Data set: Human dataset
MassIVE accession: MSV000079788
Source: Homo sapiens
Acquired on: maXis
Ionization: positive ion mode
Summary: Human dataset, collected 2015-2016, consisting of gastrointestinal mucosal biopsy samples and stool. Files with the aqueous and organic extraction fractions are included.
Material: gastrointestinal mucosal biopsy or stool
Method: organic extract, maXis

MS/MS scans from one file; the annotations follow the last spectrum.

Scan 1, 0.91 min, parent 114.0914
96.081:14[C6H10N+] 97.064:8[C6H9O+] 97.932:7 114.090:100[C6H12NO+ (precursor)]
Scan 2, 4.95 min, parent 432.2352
105.069:6[C8H9+] 107.085:20[C8H11+] 111.043:5[C6H7O2+] 119.085:100[C9H11+] 120.088:12 124.991:5 133.065:5[C9H9O+] 135.079:63[C9H11O+] 136.082:7 143.000:7 144.024:10 153.030:6 161.094:4[C11H13O+] 166.036:14 169.049:6[C8H9O4+] 175.042:9 185.009:11 203.019:6 211.059:4[C10H11O5+] 233.073:15 236.086:4 257.032:4
Scan 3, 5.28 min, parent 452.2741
98.979:8 99.969:7 104.111:8 109.100:7[C8H13+] 123.048:7 125.096:7[C8H13O+] 133.060:10 137.059:6[C8H9O2+] 137.138:7 155.008:16 173.016:9 184.074:10 185.094:6 216.067:6 219.206:10 231.082:6 247.922:7 280.259:13 311.256:100[C19H35O3+] 312.260:24 314.205:7[C13H33NO5P+] 360.135:6
Scan 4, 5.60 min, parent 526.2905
105.068:17[C8H9+] 107.086:9[C8H11+] 115.052:7[C9H7+] 117.070:14[C9H9+] 119.084:12[C9H11+] 129.067:9 131.085:13[C10H11+] 133.065:7[C9H9O+] 133.100:8[C10H13+] 135.113:8 145.100:15[C11H13+] 147.116:11[C11H15+] 159.114:9 171.115:10[C13H15+] 173.129:12 184.072:8[C5H15NO4P+] 201.162:13[C15H21+] 352.151:7[C14H27NO7P+] 354.276:7 385.272:100[C25H37O3+] 386.275:27 387.277:11
Scan 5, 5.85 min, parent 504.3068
93.069:5[C7H9+] 104.107:5[C5H14NO+] 107.086:7[C8H11+] 109.099:5[C8H13+] 117.068:5[C9H9+] 119.084:6[C9H11+] 121.099:13 124.998:4[C2H6O4P+] 131.084:7[C10H11+] 133.101:14[C10H13+] 145.100:5[C11H13+] 159.116:11[C12H15+] 161.130:4 165.163:6[C12H21+] 173.131:5[C13H17+] 184.073:12 187.147:10[C14H19+] 332.293:6[C22H38NO+] 363.288:100[C23H39O3+] 364.291:37 393.179:18 394.192:4
Scan 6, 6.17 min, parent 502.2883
104.105:33[C5H14NO+] 120.968:10[C2H2O4P+] 154.938:9[CO7P+] 155.013:8 184.071:24 192.954:19 195.003:20 210.967:10 221.139:8 339.217:13 339.285:63 340.291:13 361.270:10[C21H38NaO3+] 363.288:14 364.274:8 431.135:8 443.254:16 456.872:9 459.246:100[C21H41NaO7P+] 460.252:34 461.256:9 475.214:14
Scan 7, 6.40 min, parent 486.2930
120.967:16[C2H2O4P+] 123.083:7 136.935:6 145.995:8 176.992:42[C3H7NaO5P+] 184.072:15 192.956:8 280.306:6 293.172:8 358.688:7 359.276:9 363.286:11[C21H40NaO3+] 365.291:9 386.224:7 425.230:11 433.156:14 443.251:100[C21H41NaO6P+] 443.309:11 444.252:34 445.261:15 459.218:13 486.294:12[C23H46NNaO6P+ (precursor)]
Scan 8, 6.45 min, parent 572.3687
103.053:11[C8H7+] 104.107:18[C5H14NO+] 123.041:10 124.995:12 145.102:10[C11H13+] 146.092:10 161.133:10[C12H17+] 184.071:100[C5H15NO4P+] 199.965:10 234.156:11 237.110:10[C13H17O4+] 258.112:11[C15H16NO3+] 261.023:10 276.041:11 321.243:10[C20H33O3+] 436.926:11 473.134:11 475.160:10 511.274:14 522.090:12 554.364:15 572.366:35[C30H55NO7P+ (precursor)]
Scan 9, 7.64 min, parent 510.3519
142.030:9 167.986:9 168.957:8 184.072:15[C5H15NO4P+] 191.001:8 211.879:9 215.129:9 264.998:8 284.014:10 287.185:9 295.293:12 320.199:10[C15H31NO4P+] 328.104:8 338.345:20 339.342:9 339.366:11 369.335:100[C23H45O3+] 370.334:37 371.337:9 416.853:9 457.136:9 508.204:9
Scan 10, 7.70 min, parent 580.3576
95.085:8[C7H11+] 97.101:4[C7H13+] 98.984:14[H4O4P+] 155.008:20[C3H8O5P+] 156.012:5 168.954:5 171.109:4 173.020:38[C3H10O6P+] 210.963:6[C4H4O8P+] 303.302:5[C22H39+] 304.307:6 321.310:11 325.180:4 364.183:4 395.350:100[C25H47O3+] 395.419:4 396.352:24 397.357:11 408.346:10[C25H46NO3+] 409.350:7 475.318:4[C25H48O6P+] 477.226:5
Scan 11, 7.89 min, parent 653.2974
145.101:19 175.144:15[C8H19N2O2+] 184.074:49 297.123:11 313.118:11 337.024:44 393.084:51 469.122:25 523.163:21[C26H24FN4O7+] 524.160:18 525.171:22[C26H26FN4O7+] 526.184:12[C28H29FNO8+] 579.224:100[C30H32FN4O7+] 580.227:34 581.234:15[C30H34FN4O7+] 597.237:28[C30H34FN4O8+] 598.235:14 599.245:15[C30H36FN4O8+] 635.285:54[C34H40FN4O7+] 636.292:14 636.344:10 653.298:41[C34H42FN4O8+ (precursor)]
Scan 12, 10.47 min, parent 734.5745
184.071:5 252.266:6[C17H34N+] 264.268:27[C18H34N+] 265.252:13[C18H33O+] 270.280:7[C17H36NO+] 272.256:19[C16H34NO2+] 282.278:75[C18H36NO+] 283.281:25 300.290:32[C18H38NO2+] 301.291:13 314.270:5[C18H36NO3+] 318.298:7[C18H40NO3+] 344.274:4 536.502:23[C34H66NO3+] 537.505:12[C38H65O+] 538.511:3 554.512:100[C34H68NO4+] 555.515:55[C38H67O2+] 556.524:9[C34H70NO4+] 572.522:43[C34H70NO5+] 573.524:23[C38H69O3+] 574.527:5
Scan 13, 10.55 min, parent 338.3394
95.086:22[C7H11+] 97.063:29[C6H9O+] 97.099:28[C7H13+] 100.076:33[C5H10NO+] 107.086:39[C8H11+] 109.099:31[C8H13+] 111.079:37[C7H11O+] 111.115:23[C8H15+] 114.090:49[C6H12NO+] 121.100:63[C9H13+] 125.094:31 128.106:25[C7H14NO+] 135.116:46[C10H15+] 139.110:41[C9H15O+] 149.131:54[C11H17+] 153.126:36[C10H17O+] 156.136:24 163.146:41 296.328:25[C20H42N+] 303.303:62[C22H39+] 321.311:68[C22H41O+] 338.337:100[C22H44NO+ (precursor)]
Scan 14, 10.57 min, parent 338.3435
95.085:54[C7H11+] 97.065:35 97.101:45[C7H13+] 100.076:31[C5H10NO+] 107.085:60[C8H11+] 109.101:46[C8H13+] 111.080:60 111.116:38[C8H15+] 114.091:47[C6H12NO+] 121.101:60[C9H13+] 125.095:50[C8H13O+] 128.106:31[C7H14NO+] 135.116:100[C10H15+] 139.111:52[C9H15O+] 142.122:28[C8H16NO+] 149.132:79[C11H17+] 163.148:39[C12H19+] 177.163:35[C13H21+] 296.330:39[C20H42N+] 303.302:42[C22H39+] 321.314:49[C22H41O+] 338.341:70[C22H44NO+ (precursor)]
Scan 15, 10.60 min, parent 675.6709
95.086:5[C7H11+] 97.100:6[C7H13+] 100.072:5 111.080:6[C7H11O+] 111.117:9[C8H15+] 123.115:7[C9H15+] 128.104:9 142.121:10[C8H16NO+] 149.131:6[C11H17+] 151.145:5 156.136:6 184.073:6 198.184:9[C12H24NO+] 212.203:7 240.229:5[C15H30NO+] 247.238:6[C13H31N2O2+] 303.304:16[C22H39+] 304.304:6 321.312:27[C22H41O+] 322.312:7 338.339:100[C22H44NO+] 339.342:27
Scan 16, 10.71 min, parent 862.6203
93.978:4 146.052:4 184.072:13 191.064:4 236.235:4 252.266:9[C17H34N+] 264.267:100[C18H34N+] 265.270:23 282.277:19[C18H36NO+] 283.286:5 490.500:5[C33H64NO+] 491.499:4 502.492:18 503.503:9 504.514:6[C34H66NO+] 506.283:4 520.506:54[C34H66NO2+] 521.510:25 521.622:5 522.511:6 844.611:11 845.616:5
Scan 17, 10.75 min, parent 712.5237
124.999:4[C2H6O4P+] 161.121:5 168.134:4 178.122:6[C11H16NO+] 184.072:100[C5H15NO4P+] 184.184:5 185.077:11 186.082:5 188.105:5[C12H14NO+] 191.969:5[C4H3NO6P+] 193.122:5[C12H17O2+] 264.264:4 296.212:5 437.192:8 458.970:4 536.529:4 542.483:9 543.497:6 554.522:5 559.904:6 667.470:5[C38H68O7P+] 712.525:10[C40H75NO7P+ (precursor)]
Scan 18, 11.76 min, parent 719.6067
117.070:5[C9H9+] 119.088:5 121.101:6[C9H13+] 125.001:7[C2H6O4P+] 129.057:5 131.086:9[C10H11+] 133.101:6[C10H13+] 141.074:5 173.132:8[C13H17+] 184.073:100[C5H15NO4P+] 185.078:13 201.163:7[C15H21+] 225.166:6 266.285:6[C18H36N+] 279.270:10 328.267:6 359.260:60 360.265:7 361.279:5 364.261:16 365.266:5 581.496:7[C31H70N2O5P+]

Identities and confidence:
1 (114.0914): Likely formula C6H11NO ([M+H]+, ion C6H12NO+).
Ranked candidates for C6H11NO [M+H]+: 0.12 5-imino-3-methylpent-1-en-2-ol, C=C(O)C(C)CC=N; 0.06 5-imino-3-methylpentan-2-one, CC(=O)C(C)CC=N; 0.82 something else
2 (432.2352): Composition C24H34NO6+; not identified further.
3 (452.2741): Composition C21H43NO7P+; not identified further. Class: Glycerophospholipids.
4 (526.2905): Composition C27H45NO7P+; not identified further. Class: Glycerophospholipids.
5 (504.3068): Composition C25H47NO7P+; not identified further. Class: Glycerophospholipids.
6 (502.2883): Composition C23H46NNaO7P+; not identified further. Class: Glycerophospholipids.
7 (486.2930): Composition C23H46NNaO6P+; not identified further. Class: Glycerophospholipids.
8 (572.3687): Composition C30H55NO7P+; not identified further. Class: Glycerophospholipids.
9 (510.3519): Best ion formula, uncertain: C25H53NO7P+. Class: Glycerophospholipids.
10 (580.3576): Likely formula C28H54NO9P ([M+H]+, ion C28H55NO9P+). Class: Glycerophospholipids.
11 (653.2974): C34H42FN4O8+ fits the precursor and fragments; [M+H]+ of C34H41FN4O8. Structure not assigned.
12 (734.5745): Likely formula C40H79NO10 ([M+H]+, ion C40H80NO10+). Class: Sphingolipids.
13 (338.3394): Composition C22H44NO+; not identified further.
14 (338.3435): Tentative: FA 22:1 amide (C22H43NO, [M+H]+). Double-bond position and branching are not determined. Class: fatty acid amide.
15 (675.6709): Composition C44H87N2O2+; not identified further. Class: Fatty Acyls.
16 (862.6203): Level 3: C46H87NO13 | [M+H]+ | Hex2Cer 18:1;O2/16:0 or isomer. Double-bond positions are not determined. Belongs to dihexosylceramide.
17 (712.5237): [M+H]+ of PC O-32:4, C40H74NO7P (rule-based lipid annotation). Sum composition; the individual chains are not resolved.
18 (719.6067): [M+H]+ of SM 35:0;O2, C40H83N2O6P (rule-based lipid annotation).
